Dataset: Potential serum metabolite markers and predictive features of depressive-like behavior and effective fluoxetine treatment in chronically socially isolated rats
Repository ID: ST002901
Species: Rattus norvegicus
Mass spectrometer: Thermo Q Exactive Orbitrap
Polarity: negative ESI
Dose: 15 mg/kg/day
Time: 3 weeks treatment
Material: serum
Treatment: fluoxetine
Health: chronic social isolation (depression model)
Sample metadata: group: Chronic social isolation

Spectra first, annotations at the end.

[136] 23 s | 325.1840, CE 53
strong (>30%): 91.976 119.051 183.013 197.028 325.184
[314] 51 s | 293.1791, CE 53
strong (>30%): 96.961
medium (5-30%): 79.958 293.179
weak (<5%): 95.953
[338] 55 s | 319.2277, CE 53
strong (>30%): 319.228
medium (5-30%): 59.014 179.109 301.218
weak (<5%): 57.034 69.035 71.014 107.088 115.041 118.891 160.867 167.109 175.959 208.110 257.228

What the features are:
136 (325.1840): Likely formula C18H30O3S ([M-H]-, ion C18H29O3S-). Class: Benzene and substituted derivatives.
Peak assignments: 325.184 C18H29O3S- precursor | 197.028 C9H9O3S- | 183.013 C8H7O3S- | 119.051 C8H7O-
Chance of each structure for C18H30O3S [M-H]-: 4-dodecan-3-ylbenzenesulfonic acid, CCCCCCCCCC(CC)c1ccc(S(=O)(=O)O)cc1: 0.27 | 4-dodecan-5-ylbenzenesulfonic acid, CCCCCCCC(CCCC)c1ccc(S(=O)(=O)O)cc1: 0.15 | Dodecylbenzenesulfonic acid, CCCCCCCCCCCCc1ccc(S(=O)(=O)O)cc1: 0.12 | 4-dodecan-4-ylbenzenesulfonic acid, CCCCCCCCC(CCC)c1ccc(S(=O)(=O)O)cc1: 0.05 | 4-dodecan-6-ylbenzenesulfonic acid, CCCCCCC(CCCCC)c1ccc(S(=O)(=O)O)cc1: 0.05 | none of these: 0.36
314 (293.1791): Likely formula C14H30O4S ([M-H]-, ion C14H29O4S-). Class: Organic sulfuric acids and derivatives.
Peak assignments: 293.179 C14H29O4S- precursor | 96.961 HO4S-
Chance of each structure for C14H30O4S [M-H]-: Myristyl sulfate, CCCCCCCCCCCCCCOS(=O)(=O)O: 0.30 | sodium-tetradecyl-sulfate, CCCCC(CC)CCC(CC(C)C)OS(=O)(=O)O: 0.14 | none of these: 0.56
338 (319.2277): Level 3: C20H32O3 | [M-H]- | FA 20:4;O or isomer. Only the carbons, unsaturation and extra oxygens of the chain are known. Compound class: fatty acid.
Peak assignments: 319.228 C20H31O3- precursor | 301.218 C20H29O2- (loss of H2O) | 257.228 C19H29- (loss of CH2O3) | 179.109 C11H15O2- | 69.035 C4H5O- | 59.014 C2H3O2-
